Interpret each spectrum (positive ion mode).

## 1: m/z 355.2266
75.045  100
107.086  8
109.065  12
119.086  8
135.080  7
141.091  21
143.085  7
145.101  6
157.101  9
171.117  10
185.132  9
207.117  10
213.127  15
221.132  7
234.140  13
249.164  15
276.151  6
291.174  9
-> The ion is C23H31O3+. Confidence 0.97. Elutes at 590 s.
Assigned peaks: 75.045: C3H7O2+; 107.086: C8H11+; 109.065: C7H9O+; 119.086: C9H11+; 141.091: C8H13O2+; 143.085: C11H11+; 157.101: C12H13+ (loss of C11H18O3); 171.117: C13H15+ (loss of C10H16O3); 185.132: C14H17+ (loss of C9H14O3); 207.117: C16H15+ (loss of C7H16O3); 213.127: C15H17O+ (loss of C8H14O2); 221.132: C17H17+ (loss of C6H14O3); 234.140: C18H18+•; 249.164: C19H21+ (loss of C4H10O3); 291.174: C21H23O+ (loss of C2H8O2)

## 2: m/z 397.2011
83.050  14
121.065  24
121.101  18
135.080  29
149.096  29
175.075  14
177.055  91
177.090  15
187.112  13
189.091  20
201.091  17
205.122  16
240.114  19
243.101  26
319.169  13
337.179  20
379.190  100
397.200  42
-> The ion is C24H29O5+. Confidence 0.99. Elutes at 591 s.
Assigned peaks: 83.050: C5H7O+; 121.065: C8H9O+; 175.075: C11H11O2+; 177.055: C10H9O3+; 177.090: C11H13O2+; 187.112: C13H15O+; 189.091: C12H13O2+; 201.091: C13H13O2+ (loss of C11H16O3); 205.122: C13H17O2+ (loss of C11H12O3); 240.114: C16H16O2+•; 243.101: C15H15O3+ (loss of C9H14O2); 319.169: C22H23O2+ (loss of C2H6O3); 337.179: C22H25O3+ (loss of C2H4O2); 379.190: C24H27O4+ (loss of H2O); 397.200: precursor

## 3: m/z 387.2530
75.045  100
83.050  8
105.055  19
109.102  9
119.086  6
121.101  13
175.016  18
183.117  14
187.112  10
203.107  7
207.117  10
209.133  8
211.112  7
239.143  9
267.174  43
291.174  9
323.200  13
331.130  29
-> The ion is C24H35O4+. Confidence 0.97. Elutes at 576 s.
Assigned peaks: 75.045: C3H7O2+; 83.050: C5H7O+; 105.055: C4H9O3+; 109.102: C8H13+; 119.086: C9H11+; 183.117: C14H15+; 187.112: C13H15O+; 203.107: C13H15O2+ (loss of C11H20O2); 207.117: C16H15+ (loss of C8H20O4); 209.133: C16H17+ (loss of C8H18O4); 211.112: C15H15O+ (loss of C9H20O3); 239.143: C17H19O+ (loss of C7H16O3); 267.174: C19H23O+ (loss of C5H12O3); 291.174: C21H23O+ (loss of C3H12O3); 323.200: C22H27O2+ (loss of C2H8O2)

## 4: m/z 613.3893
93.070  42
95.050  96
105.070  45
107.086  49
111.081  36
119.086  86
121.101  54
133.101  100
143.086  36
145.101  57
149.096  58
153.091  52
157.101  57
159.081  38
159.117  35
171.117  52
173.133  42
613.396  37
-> Level 3: related to the [M+H]+ ion of Astaxanthin, CC(C=CC=C(C)C=CC1C(C)C(=O)C(=O)CC1(C)C)=CC=CC=C(C)C=CC=C(C)C=CC1C(C)C(=O)C(=O)CC1(C)C, with +O (+15.9949 Da). 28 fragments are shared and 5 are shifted. Formula C40H52O5, [M+H]+. The link is tentative. Elutes at 598 s.
Assigned peaks: 93.070: C7H9+; 95.050: C6H7O+; 105.070: C8H9+; 107.086: C8H11+; 111.081: C7H11O+; 119.086: C9H11+; 143.086: C11H11+; 153.091: C9H13O2+; 157.101: C12H13+; 159.081: C11H11O+; 159.117: C12H15+; 171.117: C13H15+; 173.133: C13H17+; 613.396: precursor

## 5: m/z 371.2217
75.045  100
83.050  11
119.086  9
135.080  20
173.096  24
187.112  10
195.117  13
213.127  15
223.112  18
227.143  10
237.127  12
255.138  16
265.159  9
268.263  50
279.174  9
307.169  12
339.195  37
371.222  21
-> The ion is C23H31O4+. Confidence 0.99. Elutes at 584 s.
Assigned peaks: 75.045: C3H7O2+; 83.050: C5H7O+; 119.086: C9H11+; 173.096: C12H13O+ (loss of C11H18O3); 187.112: C13H15O+ (loss of C10H16O3); 195.117: C15H15+ (loss of C8H16O4); 213.127: C15H17O+ (loss of C8H14O3); 223.112: C16H15O+ (loss of C7H16O3); 227.143: C16H19O+ (loss of C7H12O3); 237.127: C17H17O+ (loss of C6H14O3); 255.138: C17H19O2+ (loss of C6H12O2); 265.159: C19H21O+ (loss of C4H10O3); 279.174: C20H23O+ (loss of C3H8O3); 307.169: C21H23O2+ (loss of C2H8O2); 339.195: C22H27O3+ (loss of CH4O); 371.222: precursor

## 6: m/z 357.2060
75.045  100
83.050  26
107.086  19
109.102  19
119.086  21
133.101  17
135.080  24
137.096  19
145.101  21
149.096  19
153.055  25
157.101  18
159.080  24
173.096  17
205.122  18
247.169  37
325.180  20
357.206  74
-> The ion is C22H29O4+. Confidence 1.00. Elutes at 585 s.
Assigned peaks: 75.045: C3H7O2+; 83.050: C5H7O+; 107.086: C8H11+; 109.102: C8H13+; 119.086: C9H11+; 137.096: C9H13O+; 153.055: C8H9O3+; 157.101: C12H13+; 159.080: C11H11O+ (loss of C11H18O3); 173.096: C12H13O+ (loss of C10H16O3); 205.122: C13H17O2+ (loss of C9H12O2); 247.169: C16H23O2+ (loss of C6H6O2); 325.180: C21H25O3+ (loss of CH4O); 357.206: precursor

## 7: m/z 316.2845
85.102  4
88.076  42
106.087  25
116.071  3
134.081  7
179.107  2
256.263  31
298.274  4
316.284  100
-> The ion is C18H38NO3+. Confidence 1.00. Elutes at 592 s.
Assigned peaks: 85.102: C6H13+; 88.076: C4H10NO+; 106.087: C4H12NO2+; 116.071: C5H10NO2+; 134.081: C5H12NO3+ (loss of C13H26); 256.263: C16H34NO+ (loss of C2H4O2); 298.274: C18H36NO2+ (loss of H2O); 316.284: precursor

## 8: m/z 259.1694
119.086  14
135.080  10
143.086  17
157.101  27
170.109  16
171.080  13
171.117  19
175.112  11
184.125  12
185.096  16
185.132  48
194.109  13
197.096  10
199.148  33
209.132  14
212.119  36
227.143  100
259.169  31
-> The ion is C17H23O2+. Confidence 1.00. Elutes at 600 s.
Assigned peaks: 119.086: C9H11+ (loss of C8H12O2); 143.086: C11H11+ (loss of C6H12O2); 157.101: C12H13+ (loss of C5H10O2); 170.109: C13H14+•; 171.080: C12H11O+ (loss of C5H12O); 171.117: C13H15+ (loss of C4H8O2); 175.112: C12H15O+ (loss of C5H8O); 184.125: C14H16+•; 185.096: C13H13O+ (loss of C4H10O); 185.132: C14H17+ (loss of C3H6O2); 194.109: C15H14+•; 197.096: C14H13O+ (loss of C3H10O); 199.148: C15H19+ (loss of C2H4O2); 209.132: C16H17+ (loss of CH6O2); 212.119: C15H16O+•; 227.143: C16H19O+ (loss of CH4O); 259.169: precursor

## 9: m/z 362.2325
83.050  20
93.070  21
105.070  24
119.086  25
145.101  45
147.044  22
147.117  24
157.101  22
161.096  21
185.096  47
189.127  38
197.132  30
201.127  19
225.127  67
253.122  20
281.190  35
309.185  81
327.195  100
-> Ion C21H32NO4+, likely [M+NH4]+ of C21H28O4; structure open. Confidence 0.94. Elutes at 579 s.
Assigned peaks: 83.050: C5H7O+; 93.070: C7H9+; 105.070: C8H9+; 119.086: C9H11+; 147.044: C9H7O2+; 147.117: C11H15+; 157.101: C12H13+; 161.096: C11H13O+; 185.096: C13H13O+ (loss of C8H19NO3); 189.127: C13H17O+ (loss of C8H15NO3); 197.132: C15H17+ (loss of C6H15NO4); 201.127: C14H17O+ (loss of C7H15NO3); 281.190: C20H25O+ (loss of CH7NO3); 309.185: C21H25O2+ (loss of 2 H2O + NH3); 327.195: C21H27O3+ (loss of H2O + NH3)

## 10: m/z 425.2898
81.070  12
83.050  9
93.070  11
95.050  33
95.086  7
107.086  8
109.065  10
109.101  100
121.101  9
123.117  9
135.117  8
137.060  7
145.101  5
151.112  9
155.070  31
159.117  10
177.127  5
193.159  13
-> The ion is C24H41O6+. Confidence 1.00. Elutes at 577 s.
Assigned peaks: 81.070: C6H9+; 83.050: C5H7O+; 93.070: C7H9+; 95.050: C6H7O+; 95.086: C7H11+; 107.086: C8H11+; 109.065: C7H9O+; 109.101: C8H13+; 123.117: C9H15+; 135.117: C10H15+; 137.060: C8H9O2+; 151.112: C10H15O+; 155.070: C8H11O3+; 159.117: C12H15+; 177.127: C12H17O+; 193.159: C13H21O+

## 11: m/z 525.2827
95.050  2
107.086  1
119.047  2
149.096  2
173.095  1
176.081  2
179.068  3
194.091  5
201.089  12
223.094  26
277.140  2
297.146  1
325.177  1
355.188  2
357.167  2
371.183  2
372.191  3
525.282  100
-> Ion C29H42NaO7+, likely [M+Na]+ of C29H42O7; structure open. Confidence 0.99. Elutes at 573 s.
Assigned peaks: 95.050: C6H7O+; 107.086: C8H11+; 119.047: C6H8NaO+; 173.095: C12H13O+; 179.068: C8H12NaO3+; 201.089: C11H14NaO2+; 223.094: C10H16NaO4+; 277.140: C14H22NaO4+; 297.146: C17H22NaO3+; 325.177: C19H26NaO3+; 355.188: C20H28NaO4+ (loss of C9H14O3); 357.167: C19H26NaO5+ (loss of C10H16O2); 371.183: C20H28NaO5+ (loss of C9H14O2); 372.191: C20H29NaO5+•; 525.282: precursor

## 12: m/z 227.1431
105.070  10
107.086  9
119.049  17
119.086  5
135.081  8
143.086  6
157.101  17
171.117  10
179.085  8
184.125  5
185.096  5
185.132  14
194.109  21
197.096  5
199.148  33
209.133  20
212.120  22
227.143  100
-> The ion is C16H19O+. Confidence 1.00. Elutes at 599 s.
Assigned peaks: 105.070: C8H9+ (loss of C8H10O); 107.086: C8H11+ (loss of C8H8O); 119.049: C8H7O+ (loss of C8H12); 119.086: C9H11+ (loss of C7H8O); 143.086: C11H11+ (loss of C5H8O); 157.101: C12H13+ (loss of C4H6O); 171.117: C13H15+ (loss of C3H4O); 179.085: C14H11+ (loss of C2H8O); 184.125: C14H16+•; 185.096: C13H13O+ (loss of C3H6); 185.132: C14H17+ (loss of C2H2O); 194.109: C15H14+•; 197.096: C14H13O+ (loss of C2H6); 199.148: C15H19+ (loss of CO); 209.133: C16H17+ (loss of H2O); 212.120: C15H16O+•; 227.143: precursor

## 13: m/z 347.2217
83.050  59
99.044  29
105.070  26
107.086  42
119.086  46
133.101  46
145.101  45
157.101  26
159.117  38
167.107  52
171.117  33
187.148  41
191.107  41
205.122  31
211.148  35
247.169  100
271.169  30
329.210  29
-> Ion C21H31O4+, likely [M+H]+ of C21H30O4; structure open. Confidence 0.79. Elutes at 586 s.
Assigned peaks: 83.050: C5H7O+; 99.044: C5H7O2+; 105.070: C8H9+; 107.086: C8H11+; 119.086: C9H11+; 157.101: C12H13+ (loss of C9H18O4); 159.117: C12H15+ (loss of C9H16O4); 167.107: C10H15O2+ (loss of C11H16O2); 171.117: C13H15+ (loss of C8H16O4); 187.148: C14H19+ (loss of C7H12O4); 191.107: C12H15O2+ (loss of C9H16O2); 205.122: C13H17O2+ (loss of C8H14O2); 211.148: C16H19+ (loss of C5H12O4); 247.169: C16H23O2+ (loss of C5H8O2); 271.169: C18H23O2+ (loss of C3H8O2)

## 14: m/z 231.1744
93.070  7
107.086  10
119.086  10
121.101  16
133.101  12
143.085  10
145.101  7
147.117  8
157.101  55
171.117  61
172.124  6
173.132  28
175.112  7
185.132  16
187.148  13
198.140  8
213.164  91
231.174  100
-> The ion is C16H23O+. Confidence 1.00. Elutes at 584 s.
Assigned peaks: 93.070: C7H9+ (loss of C9H14O); 107.086: C8H11+ (loss of C8H12O); 119.086: C9H11+ (loss of C7H12O); 143.085: C11H11+ (loss of C5H12O); 147.117: C11H15+ (loss of C5H8O); 157.101: C12H13+ (loss of C4H10O); 171.117: C13H15+ (loss of C3H8O); 173.132: C13H17+ (loss of C3H6O); 175.112: C12H15O+ (loss of C4H8); 185.132: C14H17+ (loss of C2H6O); 187.148: C14H19+ (loss of C2H4O); 213.164: C16H21+ (loss of H2O); 231.174: precursor

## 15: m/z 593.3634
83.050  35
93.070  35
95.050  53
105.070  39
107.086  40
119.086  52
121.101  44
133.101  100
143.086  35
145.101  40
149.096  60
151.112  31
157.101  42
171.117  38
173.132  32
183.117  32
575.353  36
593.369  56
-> Not annotated. Elutes at 601 s.

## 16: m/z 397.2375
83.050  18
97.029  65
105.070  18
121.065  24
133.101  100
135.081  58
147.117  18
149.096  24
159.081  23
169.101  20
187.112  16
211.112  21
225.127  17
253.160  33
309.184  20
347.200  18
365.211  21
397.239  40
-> The ion is C25H33O4+. Confidence 1.00. Elutes at 578 s.
Assigned peaks: 83.050: C5H7O+; 97.029: C5H5O2+; 105.070: C8H9+; 121.065: C8H9O+; 147.117: C11H15+; 159.081: C11H11O+; 169.101: C13H13+; 187.112: C13H15O+; 211.112: C15H15O+ (loss of C10H18O3); 225.127: C16H17O+ (loss of C9H16O3); 253.160: C18H21O+ (loss of C7H12O3); 347.200: C24H27O2+ (loss of CH6O2); 365.211: C24H29O3+ (loss of CH4O); 397.239: precursor

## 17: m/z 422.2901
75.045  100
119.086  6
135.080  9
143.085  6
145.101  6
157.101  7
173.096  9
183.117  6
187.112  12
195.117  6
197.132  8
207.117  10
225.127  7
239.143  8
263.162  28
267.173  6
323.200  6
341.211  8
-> Ion C24H40NO5+, likely [M+NH4]+ of C24H36O5; structure open. Confidence 0.94. Elutes at 575 s.
Assigned peaks: 75.045: C3H7O2+; 119.086: C9H11+; 143.085: C11H11+; 157.101: C12H13+; 173.096: C12H13O+; 183.117: C14H15+; 187.112: C13H15O+; 195.117: C15H15+; 197.132: C15H17+; 207.117: C16H15+; 225.127: C16H17O+ (loss of C8H23NO4); 323.200: C22H27O2+ (loss of C2H13NO3); 341.211: C22H29O3+ (loss of C2H11NO2)

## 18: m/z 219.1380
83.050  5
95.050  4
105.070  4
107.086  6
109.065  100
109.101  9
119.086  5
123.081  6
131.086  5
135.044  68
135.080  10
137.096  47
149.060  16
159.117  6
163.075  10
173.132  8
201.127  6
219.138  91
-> The ion is C14H19O2+. Confidence 0.99. Elutes at 586 s.
Assigned peaks: 83.050: C5H7O+ (loss of C9H12O); 95.050: C6H7O+ (loss of C8H12O); 105.070: C8H9+ (loss of C6H10O2); 107.086: C8H11+ (loss of C6H8O2); 109.065: C7H9O+ (loss of C7H10O); 109.101: C8H13+ (loss of C6H6O2); 119.086: C9H11+ (loss of C5H8O2); 131.086: C10H11+ (loss of C4H8O2); 135.044: C8H7O2+ (loss of C6H12); 137.096: C9H13O+ (loss of C5H6O); 149.060: C9H9O2+ (loss of C5H10); 159.117: C12H15+ (loss of C2H4O2); 163.075: C10H11O2+ (loss of C4H8); 173.132: C13H17+ (loss of CH2O2); 201.127: C14H17O+ (loss of H2O); 219.138: precursor

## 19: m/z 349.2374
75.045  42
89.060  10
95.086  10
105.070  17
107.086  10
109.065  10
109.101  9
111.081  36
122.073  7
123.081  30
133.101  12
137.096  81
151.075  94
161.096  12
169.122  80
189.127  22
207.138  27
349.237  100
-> The ion is C21H33O4+. Confidence 1.00. Elutes at 574 s.
Assigned peaks: 75.045: C3H7O2+; 95.086: C7H11+; 105.070: C8H9+; 107.086: C8H11+; 109.065: C7H9O+; 109.101: C8H13+; 111.081: C7H11O+; 137.096: C9H13O+; 151.075: C9H11O2+ (loss of C12H22O2); 161.096: C11H13O+ (loss of C10H20O3); 169.122: C10H17O2+ (loss of C11H16O2); 189.127: C13H17O+ (loss of C8H16O3); 207.138: C13H19O2+ (loss of C8H14O2); 349.237: precursor

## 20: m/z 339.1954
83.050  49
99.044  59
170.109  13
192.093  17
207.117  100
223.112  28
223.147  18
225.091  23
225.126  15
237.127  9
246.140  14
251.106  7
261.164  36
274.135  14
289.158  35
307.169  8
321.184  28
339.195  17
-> The ion is C22H27O3+. Confidence 1.00. Elutes at 589 s.
Assigned peaks: 83.050: C5H7O+; 99.044: C5H7O2+; 170.109: C13H14+•; 192.093: C15H12+•; 207.117: C16H15+ (loss of C6H12O3); 223.112: C16H15O+ (loss of C6H12O2); 223.147: C17H19+ (loss of C5H8O3); 225.091: C15H13O2+ (loss of C7H14O); 237.127: C17H17O+ (loss of C5H10O2); 246.140: C19H18+•; 251.106: C17H15O2+ (loss of C5H12O); 261.164: C20H21+ (loss of C2H6O3); 274.135: C20H18O+•; 289.158: C21H21O+ (loss of CH6O2); 307.169: C21H23O2+ (loss of CH4O); 321.184: C22H25O2+ (loss of H2O); 339.195: precursor

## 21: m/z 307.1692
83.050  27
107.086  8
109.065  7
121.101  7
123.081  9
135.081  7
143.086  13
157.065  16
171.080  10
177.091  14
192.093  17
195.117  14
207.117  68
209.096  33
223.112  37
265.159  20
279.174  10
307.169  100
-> The ion is C21H23O2+. Confidence 0.98. Elutes at 584 s.
Assigned peaks: 83.050: C5H7O+; 107.086: C8H11+; 109.065: C7H9O+ (loss of C14H14O); 143.086: C11H11+ (loss of C10H12O2); 157.065: C11H9O+ (loss of C10H14O); 171.080: C12H11O+ (loss of C9H12O); 177.091: C11H13O2+ (loss of C10H10); 192.093: C15H12+•; 195.117: C15H15+ (loss of C6H8O2); 207.117: C16H15+ (loss of C5H8O2); 209.096: C15H13O+ (loss of C6H10O); 223.112: C16H15O+ (loss of C5H8O); 265.159: C19H21O+ (loss of C2H2O); 279.174: C20H23O+ (loss of CO); 307.169: precursor

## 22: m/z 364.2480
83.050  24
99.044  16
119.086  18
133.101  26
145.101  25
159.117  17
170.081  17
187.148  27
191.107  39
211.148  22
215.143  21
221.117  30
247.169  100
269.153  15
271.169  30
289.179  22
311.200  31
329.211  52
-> The ion is C21H34NO4+. Confidence 1.00. Elutes at 588 s.
Assigned peaks: 83.050: C5H7O+; 99.044: C5H7O2+; 119.086: C9H11+; 159.117: C12H15+; 170.081: C8H12NO3+ (loss of C13H22O); 187.148: C14H19+ (loss of C7H15NO4); 191.107: C12H15O2+ (loss of C9H19NO2); 215.143: C15H19O+ (loss of C6H15NO3); 221.117: C13H17O3+ (loss of C8H17NO); 247.169: C16H23O2+ (loss of C5H11NO2); 269.153: C18H21O2+ (loss of C3H13NO2); 271.169: C18H23O2+ (loss of C3H11NO2); 289.179: C18H25O3+ (loss of C3H9NO); 311.200: C21H27O2+ (loss of 2 H2O + NH3); 329.211: C21H29O3+ (loss of H2O + NH3)

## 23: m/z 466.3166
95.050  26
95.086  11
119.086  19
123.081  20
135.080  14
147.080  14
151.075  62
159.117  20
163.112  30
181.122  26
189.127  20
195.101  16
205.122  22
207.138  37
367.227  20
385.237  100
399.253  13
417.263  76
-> The ion is C26H44NO6+. Confidence 1.00. Elutes at 598 s.
Assigned peaks: 95.050: C6H7O+; 95.086: C7H11+; 119.086: C9H11+; 147.080: C10H11O+; 151.075: C9H11O2+; 159.117: C12H15+; 163.112: C11H15O+; 181.122: C11H17O2+; 189.127: C13H17O+; 195.101: C11H15O3+; 205.122: C13H17O2+; 207.138: C13H19O2+; 367.227: C24H31O3+ (loss of C2H13NO3); 385.237: C24H33O4+ (loss of C2H11NO2); 399.253: C25H35O4+ (loss of CH9NO2); 417.263: C25H37O5+ (loss of CH7NO)

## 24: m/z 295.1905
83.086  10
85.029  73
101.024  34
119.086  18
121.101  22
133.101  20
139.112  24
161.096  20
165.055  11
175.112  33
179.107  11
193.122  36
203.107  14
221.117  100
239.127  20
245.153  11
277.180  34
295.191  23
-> Ion C17H27O4+, likely [M+H]+ of C17H26O4; structure open. Confidence 0.84. Elutes at 578 s.
Assigned peaks: 83.086: C6H11+; 85.029: C4H5O2+; 101.024: C4H5O3+ (loss of C13H22O); 119.086: C9H11+ (loss of C8H16O4); 139.112: C9H15O+ (loss of C8H12O3); 161.096: C11H13O+ (loss of C6H14O3); 165.055: C9H9O3+ (loss of C8H18O); 175.112: C12H15O+ (loss of C5H12O3); 179.107: C11H15O2+ (loss of C6H12O2); 193.122: C12H17O2+ (loss of C5H10O2); 221.117: C13H17O3+ (loss of C4H10O); 239.127: C13H19O4+ (loss of C4H8); 245.153: C16H21O2+ (loss of CH6O2); 277.180: C17H25O3+ (loss of H2O); 295.191: precursor

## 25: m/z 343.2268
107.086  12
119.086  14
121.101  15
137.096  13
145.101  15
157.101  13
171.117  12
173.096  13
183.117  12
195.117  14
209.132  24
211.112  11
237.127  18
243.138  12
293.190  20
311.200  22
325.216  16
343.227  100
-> The ion is C22H31O3+. Confidence 1.00. Elutes at 591 s.
Assigned peaks: 107.086: C8H11+; 119.086: C9H11+; 137.096: C9H13O+; 157.101: C12H13+ (loss of C10H18O3); 171.117: C13H15+ (loss of C9H16O3); 173.096: C12H13O+ (loss of C10H18O2); 183.117: C14H15+ (loss of C8H16O3); 195.117: C15H15+ (loss of C7H16O3); 209.132: C16H17+ (loss of C6H14O3); 211.112: C15H15O+ (loss of C7H16O2); 243.138: C16H19O2+ (loss of C6H12O); 293.190: C21H25O+ (loss of CH6O2); 311.200: C21H27O2+ (loss of CH4O); 325.216: C22H29O2+ (loss of H2O); 343.227: precursor

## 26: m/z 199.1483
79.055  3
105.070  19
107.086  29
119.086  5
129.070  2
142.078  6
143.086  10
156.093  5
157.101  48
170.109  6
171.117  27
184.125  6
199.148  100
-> The ion is C15H19+. Confidence 1.00. Elutes at 600 s.
Assigned peaks: 79.055: C6H7+ (loss of C9H12); 105.070: C8H9+ (loss of C7H10); 107.086: C8H11+ (loss of C7H8); 119.086: C9H11+ (loss of C6H8); 129.070: C10H9+ (loss of C5H10); 142.078: C11H10+•; 143.086: C11H11+ (loss of C4H8); 156.093: C12H12+•; 157.101: C12H13+ (loss of C3H6); 170.109: C13H14+•; 171.117: C13H15+ (loss of C2H4); 184.125: C14H16+•; 199.148: precursor

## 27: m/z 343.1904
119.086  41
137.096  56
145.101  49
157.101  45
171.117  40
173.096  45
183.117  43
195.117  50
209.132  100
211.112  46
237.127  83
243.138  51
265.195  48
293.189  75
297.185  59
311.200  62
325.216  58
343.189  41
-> The ion is C21H27O4+. Confidence 0.95. Elutes at 589 s.
Assigned peaks: 119.086: C9H11+; 137.096: C9H13O+; 157.101: C12H13+ (loss of C9H14O4); 171.117: C13H15+ (loss of C8H12O4); 173.096: C12H13O+ (loss of C9H14O3); 183.117: C14H15+ (loss of C7H12O4); 195.117: C15H15+ (loss of C6H12O4); 209.132: C16H17+ (loss of C5H10O4); 211.112: C15H15O+ (loss of C6H12O3); 237.127: C17H17O+ (loss of C4H10O3); 243.138: C16H19O2+ (loss of C5H8O2); 265.195: C20H25+ (loss of CH2O4); 297.185: C20H25O2+ (loss of CH2O2); 343.189: precursor

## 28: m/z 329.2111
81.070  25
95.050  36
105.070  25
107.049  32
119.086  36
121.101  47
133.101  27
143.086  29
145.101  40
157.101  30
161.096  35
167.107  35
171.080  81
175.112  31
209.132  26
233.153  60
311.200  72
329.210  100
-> The ion is C21H29O3+. Confidence 1.00. Elutes at 574 s.
Assigned peaks: 81.070: C6H9+; 95.050: C6H7O+; 105.070: C8H9+; 107.049: C7H7O+; 119.086: C9H11+; 143.086: C11H11+ (loss of C10H18O3); 157.101: C12H13+ (loss of C9H16O3); 161.096: C11H13O+ (loss of C10H16O2); 167.107: C10H15O2+ (loss of C11H14O); 171.080: C12H11O+ (loss of C9H18O2); 175.112: C12H15O+ (loss of C9H14O2); 209.132: C16H17+ (loss of C5H12O3); 233.153: C15H21O2+ (loss of C6H8O); 329.210: precursor

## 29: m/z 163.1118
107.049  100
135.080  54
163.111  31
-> The ion is C11H15O+. Confidence 1.00. Elutes at 600 s.
Assigned peaks: 107.049: C7H7O+ (loss of C4H8); 163.111: precursor

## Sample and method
Study organism: Bacillariophyta
Acquired on: Q Exactive
Preparation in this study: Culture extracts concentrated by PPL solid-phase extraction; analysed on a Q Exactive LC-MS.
Extract: PPL solid-phase extraction
Dataset: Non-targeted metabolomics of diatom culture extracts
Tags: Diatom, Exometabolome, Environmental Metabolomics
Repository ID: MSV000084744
